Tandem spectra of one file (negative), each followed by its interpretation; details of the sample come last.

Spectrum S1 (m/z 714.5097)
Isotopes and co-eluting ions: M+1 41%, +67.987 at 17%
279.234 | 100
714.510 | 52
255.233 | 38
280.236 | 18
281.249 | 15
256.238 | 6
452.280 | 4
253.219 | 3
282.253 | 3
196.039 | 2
Level 3: PE 16:0_18:2 | C39H74NO8P | [M-H]-. Chain lengths come from the fragments; sn-positions and double-bond positions are open. Retention time: 393 s. CE 15.
Peaks: 714.510: C39H73NO8P- (precursor); 281.249: C18H33O2-; 279.234: C18H31O2-; 255.233: C16H31O2-

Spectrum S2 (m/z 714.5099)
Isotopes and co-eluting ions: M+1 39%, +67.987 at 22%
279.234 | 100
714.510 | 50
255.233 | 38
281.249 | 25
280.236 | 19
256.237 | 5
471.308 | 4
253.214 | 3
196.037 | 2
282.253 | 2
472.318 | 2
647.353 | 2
Fragments are those of a phosphatidylethanolamine. Mass fits PE 16:0_18:2, C39H74NO8P, as [M-H]-. Retention time: 419 s. CE 15.
Peaks: 714.510: C39H73NO8P- (precursor); 281.249: C18H33O2-; 279.234: C18H31O2-; 255.233: C16H31O2-

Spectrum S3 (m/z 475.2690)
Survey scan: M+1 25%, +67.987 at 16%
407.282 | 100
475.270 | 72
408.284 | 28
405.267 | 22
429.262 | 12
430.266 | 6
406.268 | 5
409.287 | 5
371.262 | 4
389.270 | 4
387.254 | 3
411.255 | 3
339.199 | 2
Composition C25H40NaO7-; not identified further. This ion alone may not settle the call. Retention time: 421 s. CE 15.
Peaks: 475.270: C25H40NaO7- (precursor); 429.262: C24H38NaO5- loss of CH2O2; 407.282: C24H39O5- loss of CHNaO2

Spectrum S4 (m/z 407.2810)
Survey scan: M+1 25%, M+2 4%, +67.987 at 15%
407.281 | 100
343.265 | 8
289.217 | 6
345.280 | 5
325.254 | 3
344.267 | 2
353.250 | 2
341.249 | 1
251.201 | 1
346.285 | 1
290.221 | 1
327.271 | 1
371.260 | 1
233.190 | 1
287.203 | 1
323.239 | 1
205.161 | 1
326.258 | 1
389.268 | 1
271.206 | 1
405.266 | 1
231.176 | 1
[M-H]- of cholic acid (C24H40O5); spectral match. CC(CCC(=O)O)C1CCC2C3C(O)CC4CC(O)CCC4(C)C3CC(O)C12C. Retention time: 444 s. CE 15.
Peaks: 407.281: C24H39O5- (precursor); 371.260: C24H35O3- loss of 2 H2O; 353.250: C24H33O2- loss of 3 H2O; 345.280: C23H37O2- loss of CH2O3; 343.265: C23H35O2- loss of CH2O2 + H2O; 341.249: C23H33O2- loss of CH6O3; 327.271: C23H35O- loss of CH4O4; 325.254: C23H33O- loss of CH6O4; 289.217: C19H29O2-; 251.201: C16H27O2-

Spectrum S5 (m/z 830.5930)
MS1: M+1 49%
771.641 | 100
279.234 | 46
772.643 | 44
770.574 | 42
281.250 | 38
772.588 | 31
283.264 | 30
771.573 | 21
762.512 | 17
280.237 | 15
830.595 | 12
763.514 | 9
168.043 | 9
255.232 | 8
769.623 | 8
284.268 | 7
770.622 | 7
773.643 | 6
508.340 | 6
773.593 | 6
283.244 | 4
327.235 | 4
[M+HCOO]- of PC 36:2, C44H84NO8P (rule-based lipid annotation). Retention time: 447 s. CE 15.
Peaks: 830.595: C45H85NO10P- (precursor); 772.588: C43H83NO8P- loss of C2H2O2; 508.340: C25H51NO7P-; 283.264: C18H35O2-; 283.244: C21H31-; 281.250: C18H33O2-; 279.234: C18H31O2-; 255.232: C16H31O2-; 168.043: C4H11NO4P-

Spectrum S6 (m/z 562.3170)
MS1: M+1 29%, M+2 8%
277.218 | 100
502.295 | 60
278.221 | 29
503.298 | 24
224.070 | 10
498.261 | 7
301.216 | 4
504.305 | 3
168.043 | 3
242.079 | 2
[M+HCOO]- of LPC 18:3, C26H48NO7P (rule-based lipid annotation). Retention time: 487 s. CE 15.
Peaks: 502.295: C25H45NO7P- loss of C2H4O2; 498.261: C25H41NO7P- loss of C2H8O2; 277.218: C18H29O2-; 224.070: C7H15NO5P-

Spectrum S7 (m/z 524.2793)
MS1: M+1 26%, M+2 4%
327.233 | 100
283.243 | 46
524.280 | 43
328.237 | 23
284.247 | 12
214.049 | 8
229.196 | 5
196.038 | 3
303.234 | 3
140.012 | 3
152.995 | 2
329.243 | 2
Level 3: LPE 22:6 | C27H44NO7P | [M-H]-. Retention time: 498 s. CE 15.
Peaks: 524.280: C27H43NO7P- (precursor); 327.233: C22H31O2-; 283.243: C21H31-; 229.196: C17H25-; 214.049: C5H13NO6P-

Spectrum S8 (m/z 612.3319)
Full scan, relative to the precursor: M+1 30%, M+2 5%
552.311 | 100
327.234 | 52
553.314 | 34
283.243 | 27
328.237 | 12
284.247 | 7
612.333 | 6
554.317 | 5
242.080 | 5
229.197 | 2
[M+HCOO]- of LPC 22:6, C30H50NO7P (rule-based lipid annotation). Retention time: 499 s. CE 15.
Peaks: 612.333: C31H51NO9P- (precursor); 552.311: C29H47NO7P- loss of C2H4O2; 327.234: C22H31O2-; 283.243: C21H31-; 242.080: C7H17NO6P-

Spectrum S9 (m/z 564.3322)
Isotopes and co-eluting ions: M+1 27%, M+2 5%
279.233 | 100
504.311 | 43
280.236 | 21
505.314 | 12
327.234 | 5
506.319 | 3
Lipid: LPC 18:2 (C26H50NO7P, [M+HCOO]-). Double-bond position and branching are not determined. Retention time: 502 s. CE 15.
Peaks: 504.311: C25H47NO7P- loss of C2H4O2; 279.233: C18H31O2-

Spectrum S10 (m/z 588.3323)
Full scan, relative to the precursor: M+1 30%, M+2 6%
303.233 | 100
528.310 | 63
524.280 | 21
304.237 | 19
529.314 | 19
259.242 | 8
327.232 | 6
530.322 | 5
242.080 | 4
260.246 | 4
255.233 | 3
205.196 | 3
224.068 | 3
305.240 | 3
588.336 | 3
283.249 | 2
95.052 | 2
Level 3: LPC 20:4 | C28H50NO7P | [M+HCOO]-. Double-bond position and branching are not determined. Retention time: 503 s. CE 15.
Peaks: 588.336: C29H51NO9P- (precursor); 528.310: C27H47NO7P- loss of C2H4O2; 524.280: C27H43NO7P- loss of C2H8O2; 303.233: C20H31O2-; 242.080: C7H17NO6P-

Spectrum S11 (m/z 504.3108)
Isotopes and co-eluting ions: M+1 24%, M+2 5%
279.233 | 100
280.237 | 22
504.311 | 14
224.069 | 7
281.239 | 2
Likely formula C25H48NO7P ([M-H]-, ion C25H47NO7P-). Retention time: 505 s. CE 15.
Chance of each structure for C25H48NO7P [M-H]-: CCCCCC=CCC=CCCCCCCCC(=O)OCC(O)COP(=O)(O)OCCN(C)C (in silico) 13%; CCCCCC=CCC=CCCCCCCCC(=O)OC(CO)COP(=O)(O)OCCN(C)C 13%; not listed 74%
Peaks: 504.311: C25H47NO7P- (precursor); 279.233: C18H31O2-; 224.069: C7H15NO5P-

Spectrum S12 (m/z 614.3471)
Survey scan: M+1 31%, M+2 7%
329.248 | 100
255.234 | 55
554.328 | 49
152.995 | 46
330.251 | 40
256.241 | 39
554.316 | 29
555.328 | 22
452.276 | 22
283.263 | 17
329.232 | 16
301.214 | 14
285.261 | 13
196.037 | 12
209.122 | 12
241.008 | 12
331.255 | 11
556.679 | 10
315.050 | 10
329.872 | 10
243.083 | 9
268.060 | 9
lysophosphatidylcholine; LPC 22:5; C30H52NO7P; [M+HCOO]-. Retention time: 508 s. CE 15.
Peaks: 329.248: C22H33O2-; 329.232: C18H33O5-; 283.263: C18H35O2-; 268.060: C8H15NO7P-; 255.234: C16H31O2-; 196.037: C5H11NO5P-

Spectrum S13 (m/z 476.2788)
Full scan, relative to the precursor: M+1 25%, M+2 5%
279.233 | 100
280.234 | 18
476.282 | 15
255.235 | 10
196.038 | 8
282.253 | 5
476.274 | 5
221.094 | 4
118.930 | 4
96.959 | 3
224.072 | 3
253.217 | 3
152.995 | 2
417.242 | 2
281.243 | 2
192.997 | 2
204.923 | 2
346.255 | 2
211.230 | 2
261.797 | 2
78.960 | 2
Level 3: LPE 18:2 | C23H44NO7P | [M-H]-. Retention time: 508 s. CE 15.
Peaks: 476.282: C23H43NO7P- (precursor); 476.274: C23H43NO7P- (precursor); 279.233: C18H31O2-; 196.038: C5H11NO5P-

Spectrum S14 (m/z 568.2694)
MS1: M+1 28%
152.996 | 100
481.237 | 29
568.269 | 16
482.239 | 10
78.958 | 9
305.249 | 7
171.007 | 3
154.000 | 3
C28H44NO9P, [M-H]-: LPS 22:6 or an isomer (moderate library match). Retention time: 510 s. CE 15.
Peaks: 568.269: C28H43NO9P- (precursor); 481.237: C25H38O7P- loss of C3H5NO2; 171.007: C3H8O6P-; 152.996: C3H6O5P-

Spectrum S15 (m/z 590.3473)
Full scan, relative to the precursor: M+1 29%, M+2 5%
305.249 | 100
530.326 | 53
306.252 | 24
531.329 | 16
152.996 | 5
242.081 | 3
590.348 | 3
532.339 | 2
lysophosphatidylcholine; LPC 20:3; C28H52NO7P; [M+HCOO]-. Retention time: 512 s. CE 15.
Peaks: 590.348: C29H53NO9P- (precursor); 530.326: C27H49NO7P- loss of C2H4O2; 305.249: C20H33O2-; 152.996: C3H6O5P-

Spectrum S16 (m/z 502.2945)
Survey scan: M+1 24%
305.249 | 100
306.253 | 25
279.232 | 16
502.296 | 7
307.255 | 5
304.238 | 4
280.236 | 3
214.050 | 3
lysophosphatidylethanolamine; LPE 20:3; C25H46NO7P; [M-H]-. Retention time: 512 s. CE 15.
Peaks: 502.296: C25H45NO7P- (precursor); 305.249: C20H33O2-; 279.232: C18H31O2-

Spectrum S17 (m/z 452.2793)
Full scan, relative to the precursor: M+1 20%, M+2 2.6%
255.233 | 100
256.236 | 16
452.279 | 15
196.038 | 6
LPE 16:0, C21H44NO7P, [M-H]-; lysophosphatidylethanolamine by its class-specific fragments. Retention time: 519 s. CE 15.
Peaks: 452.279: C21H43NO7P- (precursor); 255.233: C16H31O2-; 196.038: C5H11NO5P-

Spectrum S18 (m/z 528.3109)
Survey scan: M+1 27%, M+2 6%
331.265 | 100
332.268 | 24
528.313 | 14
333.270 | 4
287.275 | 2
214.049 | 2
Fragments are those of a lysophosphatidylethanolamine. Mass fits LPE 22:4, C27H48NO7P, as [M-H]-. Retention time: 522 s. CE 15.
Peaks: 528.313: C27H47NO7P- (precursor); 331.265: C22H35O2-

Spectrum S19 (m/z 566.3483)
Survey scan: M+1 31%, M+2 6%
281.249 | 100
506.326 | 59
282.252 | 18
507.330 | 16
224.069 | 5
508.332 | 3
Level 3: LPC 18:1 | C26H52NO7P | [M+HCOO]-. Retention time: 526 s. CE 15.
Peaks: 506.326: C25H49NO7P- loss of C2H4O2; 281.249: C18H33O2-; 224.069: C7H15NO5P-

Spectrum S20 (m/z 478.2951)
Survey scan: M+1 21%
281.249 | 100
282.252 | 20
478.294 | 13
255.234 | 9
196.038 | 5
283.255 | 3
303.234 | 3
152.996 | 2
[M-H]- of LPE 18:1, C23H46NO7P (rule-based lipid annotation). Retention time: 528 s. CE 15.
Peaks: 478.294: C23H45NO7P- (precursor); 281.249: C18H33O2-; 255.234: C16H31O2-; 196.038: C5H11NO5P-

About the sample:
Instrument: Waters SYNAPT G2-S
